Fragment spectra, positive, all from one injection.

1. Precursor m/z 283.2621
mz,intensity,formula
265.2488,100,C18H33O+ loss of H2O
248.2468,26,
247.2397,75,C18H31+ loss of 2 H2O
195.1720,20,C13H23O+ loss of C5H12O
191.1781,59,
181.1599,43,
171.1379,21,C10H19O2+
167.1431,39,C11H19O+
165.1616,24,C12H21+
154.1309,17,
153.1250,40,
151.1503,27,
149.1356,16,
143.1076,21,C8H15O2+
139.1107,51,C9H15O+
136.1232,19,
135.1125,23,
129.1284,19,C8H17O+
125.0954,21,C8H13O+
123.1127,26,
121.1030,33,
111.1154,42,C8H15+
97.1007,48,C7H13+
97.0650,28,C6H9O+
95.0858,22,C7H11+
85.1010,46,C6H13+
83.0864,32,C6H11+
81.0680,76,C6H9+
The ion is C18H35O2+. It comes off at 5.5 min.

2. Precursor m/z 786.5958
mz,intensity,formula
786.6033,33,precursor
185.0759,3,
184.0720,100,C5H15NO4P+
Fragments are those of a phosphatidylcholine. Mass fits PC 36:2, C44H84NO8P, as [M+H]+. It comes off at 5.6 min.

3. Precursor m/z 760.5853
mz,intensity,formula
760.5883,19,precursor
758.5737,4,
757.8778,3,
756.8170,3,
647.5668,4,
382.8882,3,
185.0744,4,
184.0719,100,C5H15NO4P+
Level 3: PC 34:1 | C42H82NO8P | [M+H]+. It comes off at 5.7 min.

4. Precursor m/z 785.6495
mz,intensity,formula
782.5680,5,
617.4889,3,
185.0736,7,
184.0717,100,C5H15NO4P+
165.1922,3,
SM 40:2;O2, C45H89N2O6P, [M+H]+; sphingomyelin by its class-specific fragments. Only the total of carbons and double bonds is known. It comes off at 5.8 min.

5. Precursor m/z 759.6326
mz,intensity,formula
759.6301,26,precursor
757.5173,3,
425.7741,5,
185.0744,10,
184.0718,100,C5H15NO4P+
Level 3: SM 38:1;O2 | C43H87N2O6P | [M+H]+. Only the total of carbons and double bonds is known. It comes off at 6.0 min.

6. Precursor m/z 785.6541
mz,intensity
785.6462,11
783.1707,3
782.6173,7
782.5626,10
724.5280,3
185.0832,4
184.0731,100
Fragments are those of a sphingomyelin. Mass fits SM 40:2;O2, C45H89N2O6P, as [M+H]+. Sum composition; the individual chains are not resolved. It comes off at 6.3 min.

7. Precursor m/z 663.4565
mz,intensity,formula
663.4541,100,precursor
661.5352,4,
661.4769,5,
627.4573,4,
620.6960,5,
608.3942,26,
607.3928,45,C38H56O4P+ loss of C4H8
595.6451,5,
591.9612,5,
552.3318,10,
551.3276,45,C34H48O4P+
526.6824,4,
523.2021,4,
496.2691,8,
495.2632,51,C30H40O4P+
439.1995,21,C26H32O4P+
383.1379,13,C22H24O4P+
371.9319,4,
363.8662,4,
328.7278,5,
328.0752,5,
327.0731,5,C18H16O4P+
307.0997,6,
283.2673,5,
274.8828,4,
254.8239,5,
138.8985,4,
82.9441,4,
C42H63O4P, [M+H]+: Tris(2,4-di-tert-butylphenyl)phosphate or an isomer (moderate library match). CC(C)(C)c1ccc(OP(=O)(Oc2ccc(C(C)(C)C)cc2C(C)(C)C)Oc2ccc(C(C)(C)C)cc2C(C)(C)C)c(C(C)(C)C)c1. It comes off at 6.3 min.

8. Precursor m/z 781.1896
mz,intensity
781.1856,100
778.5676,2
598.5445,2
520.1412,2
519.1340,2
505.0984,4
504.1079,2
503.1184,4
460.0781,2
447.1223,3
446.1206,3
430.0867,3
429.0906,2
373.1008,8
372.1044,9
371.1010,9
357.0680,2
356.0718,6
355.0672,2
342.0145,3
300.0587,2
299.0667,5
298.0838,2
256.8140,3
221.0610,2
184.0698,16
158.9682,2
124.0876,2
No confident match or formula. It comes off at 6.4 min.

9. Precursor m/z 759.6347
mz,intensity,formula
695.9819,11,
622.9109,9,
594.7721,7,
592.8383,6,
581.6715,9,
556.8702,13,
531.4117,13,C30H60O5P+
526.9207,7,
514.7874,7,
512.8306,11,
496.8121,7,
487.0140,10,
454.7595,10,
428.1931,8,
426.8130,12,
361.7926,6,
360.7637,7,
326.9016,10,
297.8238,8,
270.9856,9,
244.8413,7,
243.9426,7,
226.9515,12,
218.9173,7,
213.8824,10,
184.0716,100,C5H15NO4P+
125.0090,10,
101.0691,19,C4H9N2O+
Lipid: SM 38:1;O2 (C43H87N2O6P, [M+H]+). It comes off at 7.4 min.

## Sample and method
Organism or sample type: Homo sapiens
Instrument: maXis
Title: DrugMetabolism
Keywords: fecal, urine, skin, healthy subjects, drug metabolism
